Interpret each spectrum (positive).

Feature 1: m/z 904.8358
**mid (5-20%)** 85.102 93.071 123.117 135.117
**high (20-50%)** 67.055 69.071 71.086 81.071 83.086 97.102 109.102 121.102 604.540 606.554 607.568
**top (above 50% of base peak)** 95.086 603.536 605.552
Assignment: Lipid: TG 54:2 (C57H106O6, [M+NH4]+). Retention time: 17.3 min.
Peak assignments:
67.055 C5H7+
69.071 C5H9+
71.086 C5H11+
81.071 C6H9+
83.086 C6H11+
85.102 C6H13+
93.071 C7H9+
95.086 C7H11+
97.102 C7H13+
109.102 C8H13+
121.102 C9H13+
123.117 C9H15+
135.117 C10H15+
603.536 C39H71O4+
605.552 C39H73O4+
607.568 C39H75O4+

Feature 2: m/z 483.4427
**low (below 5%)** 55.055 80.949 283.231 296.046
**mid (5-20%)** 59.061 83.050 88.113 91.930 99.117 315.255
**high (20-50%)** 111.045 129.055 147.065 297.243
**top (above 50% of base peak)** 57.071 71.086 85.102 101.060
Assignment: C30H59O4+; most likely C30H58O4 as [M+H]+. No structure assigned. Class: Fatty Acyls. Retention time: 17.3 min.
Candidates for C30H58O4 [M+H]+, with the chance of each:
bis(10-methylundecyl) hexanedioate, CC(C)CCCCCCCCCOC(=O)CCCCC(=O)OCCCCCCCCCC(C)C: 0.24
didodecyl hexanedioate, CCCCCCCCCCCCOC(=O)CCCCC(=O)OCCCCCCCCCCCC: 0.09
bis(2-ethyldecyl) hexanedioate, CCCCCCCCC(CC)COC(=O)CCCCC(=O)OCC(CC)CCCCCCCC: 0.05
bis(2-butyloctyl) hexanedioate, CCCCCCC(CCCC)COC(=O)CCCCC(=O)OCC(CCCC)CCCCCC: 0.04
none of these: 0.58
Peak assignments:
57.071 C4H9+
71.086 C5H11+
83.050 C5H7O+
85.102 C6H13+
99.117 C7H15+
101.060 C5H9O2+
111.045 C6H7O2+
129.055 C6H9O3+
147.065 C6H11O4+
297.243 C18H33O3+
315.255 C18H35O4+

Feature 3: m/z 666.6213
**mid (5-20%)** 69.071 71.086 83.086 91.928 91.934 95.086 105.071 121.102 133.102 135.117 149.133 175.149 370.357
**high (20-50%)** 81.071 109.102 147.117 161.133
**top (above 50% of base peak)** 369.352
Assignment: cholesteryl ester; CE 18:2; C45H76O2; [M+NH4]+. Retention time: 17.3 min.
Peak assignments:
69.071 C5H9+
71.086 C5H11+
81.071 C6H9+
83.086 C6H11+
95.086 C7H11+
105.071 C8H9+
109.102 C8H13+
121.102 C9H13+
133.102 C10H13+
135.117 C10H15+
147.117 C11H15+
149.133 C11H17+
161.133 C12H17+
175.149 C13H19+
369.352 C27H45+

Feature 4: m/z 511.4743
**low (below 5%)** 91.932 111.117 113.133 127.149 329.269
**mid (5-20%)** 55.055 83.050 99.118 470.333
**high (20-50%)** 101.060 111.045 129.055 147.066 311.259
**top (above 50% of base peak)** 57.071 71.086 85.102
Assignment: Composition C32H63O4+; not identified further. Retention time: 17.3 min.
Peak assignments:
55.055 C4H7+
57.071 C4H9+
71.086 C5H11+
83.050 C5H7O+
85.102 C6H13+
99.118 C7H15+
101.060 C5H9O2+
111.045 C6H7O2+
111.117 C8H15+
113.133 C8H17+
129.055 C6H9O3+
147.066 C6H11O4+
311.259 C19H35O3+
329.269 C19H37O4+

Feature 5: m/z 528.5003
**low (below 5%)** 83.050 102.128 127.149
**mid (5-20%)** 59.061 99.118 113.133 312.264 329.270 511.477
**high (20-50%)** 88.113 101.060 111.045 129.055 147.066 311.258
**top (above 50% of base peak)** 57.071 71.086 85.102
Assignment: Composition C32H66NO4+; not identified further. Class: Fatty Acyls. Retention time: 17.4 min.
Peak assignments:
57.071 C4H9+
71.086 C5H11+
83.050 C5H7O+
85.102 C6H13+
99.118 C7H15+
101.060 C5H9O2+
111.045 C6H7O2+
113.133 C8H17+
127.149 C9H19+
129.055 C6H9O3+
147.066 C6H11O4+
329.270 C19H37O4+
511.477 C32H63O4+ loss of NH3

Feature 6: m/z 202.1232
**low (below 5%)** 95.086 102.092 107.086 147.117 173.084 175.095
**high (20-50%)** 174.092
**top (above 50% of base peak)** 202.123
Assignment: C13H16NO+; most likely C13H15NO as [M+H]+. No structure assigned. Class: Quinolines and derivatives. Retention time: 17.4 min.
Candidates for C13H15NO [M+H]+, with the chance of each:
6-ethoxy-2,4-dimethylquinoline, CCOc1ccc2nc(C)cc(C)c2c1: 0.45
none of these: 0.55
Peak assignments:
95.086 C7H11+
174.092 C11H12NO+ loss of C2H4
202.123 C13H16NO+ (precursor)

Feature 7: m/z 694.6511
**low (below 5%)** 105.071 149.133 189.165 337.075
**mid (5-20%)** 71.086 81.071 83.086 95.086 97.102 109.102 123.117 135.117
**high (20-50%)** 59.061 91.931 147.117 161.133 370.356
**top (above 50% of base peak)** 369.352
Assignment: cholesteryl ester; CE 20:2; C47H80O2; [M+NH4]+. Double-bond position and branching are not determined. Retention time: 17.4 min.
Peak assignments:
71.086 C5H11+
81.071 C6H9+
83.086 C6H11+
95.086 C7H11+
97.102 C7H13+
105.071 C8H9+
109.102 C8H13+
123.117 C9H15+
135.117 C10H15+
147.117 C11H15+
149.133 C11H17+
161.133 C12H17+
189.165 C14H21+
369.352 C27H45+

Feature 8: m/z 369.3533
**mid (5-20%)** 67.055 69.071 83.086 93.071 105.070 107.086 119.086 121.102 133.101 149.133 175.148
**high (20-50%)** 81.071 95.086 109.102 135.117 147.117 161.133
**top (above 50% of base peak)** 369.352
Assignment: Composition C27H45+; not identified further. Retention time: 17.4 min.
Peak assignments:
67.055 C5H7+
69.071 C5H9+
81.071 C6H9+
83.086 C6H11+
93.071 C7H9+
95.086 C7H11+
105.070 C8H9+
107.086 C8H11+
109.102 C8H13+
119.086 C9H11+
121.102 C9H13+
133.101 C10H13+
135.117 C10H15+
147.117 C11H15+
149.133 C11H17+
161.133 C12H17+
175.148 C13H19+
369.352 C27H45+ (precursor)

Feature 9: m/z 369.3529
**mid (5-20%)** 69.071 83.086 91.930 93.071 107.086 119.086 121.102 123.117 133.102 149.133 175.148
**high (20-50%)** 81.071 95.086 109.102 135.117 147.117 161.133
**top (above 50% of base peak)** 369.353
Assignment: Composition C27H45+; not identified further. Class: Steroids and steroid derivatives. May be an in-source fragment. Retention time: 17.3 min.
Peak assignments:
69.071 C5H9+
81.071 C6H9+
83.086 C6H11+
93.071 C7H9+
95.086 C7H11+
107.086 C8H11+
109.102 C8H13+
119.086 C9H11+
121.102 C9H13+
123.117 C9H15+
133.102 C10H13+
135.117 C10H15+
147.117 C11H15+
149.133 C11H17+
161.133 C12H17+
175.148 C13H19+
369.353 C27H45+ (precursor)

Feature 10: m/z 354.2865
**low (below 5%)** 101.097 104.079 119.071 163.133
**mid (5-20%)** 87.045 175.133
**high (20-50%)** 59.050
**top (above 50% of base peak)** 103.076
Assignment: C17H40NO6+; most likely C17H36O6 as [M+NH4]+. No structure assigned. Class: Organooxygen compounds. Retention time: 17.3 min.
Candidates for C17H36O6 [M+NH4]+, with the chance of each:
CCCCOCCOCCOCOCCOCCOCCCC: 0.42
none of these: 0.58
Peak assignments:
59.050 C3H7O+
87.045 C4H7O2+
103.076 C5H11O2+
175.133 C9H19O3+

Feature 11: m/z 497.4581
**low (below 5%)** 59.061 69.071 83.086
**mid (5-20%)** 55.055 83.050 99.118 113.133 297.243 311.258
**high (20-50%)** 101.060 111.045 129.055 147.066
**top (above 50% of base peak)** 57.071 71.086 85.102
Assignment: Composition C31H61O4+; not identified further. Retention time: 17.4 min.
Peak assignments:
55.055 C4H7+
57.071 C4H9+
69.071 C5H9+
71.086 C5H11+
83.050 C5H7O+
83.086 C6H11+
85.102 C6H13+
99.118 C7H15+
101.060 C5H9O2+
111.045 C6H7O2+
113.133 C8H17+
129.055 C6H9O3+
147.066 C6H11O4+
297.243 C18H33O3+

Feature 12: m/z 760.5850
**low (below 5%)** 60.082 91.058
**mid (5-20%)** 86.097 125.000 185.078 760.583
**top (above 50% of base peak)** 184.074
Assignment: [M+H]+ of PC 34:1, C42H82NO8P (rule-based lipid annotation). Only the total of carbons and double bonds is known. Retention time: 17.2 min.
Peak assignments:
60.082 C3H10N+
86.097 C5H12N+
125.000 C2H6O4P+
760.583 C42H83NO8P+ (precursor)

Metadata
Sample origin: Homo sapiens
Acquired on: Q-Exactive
Preparation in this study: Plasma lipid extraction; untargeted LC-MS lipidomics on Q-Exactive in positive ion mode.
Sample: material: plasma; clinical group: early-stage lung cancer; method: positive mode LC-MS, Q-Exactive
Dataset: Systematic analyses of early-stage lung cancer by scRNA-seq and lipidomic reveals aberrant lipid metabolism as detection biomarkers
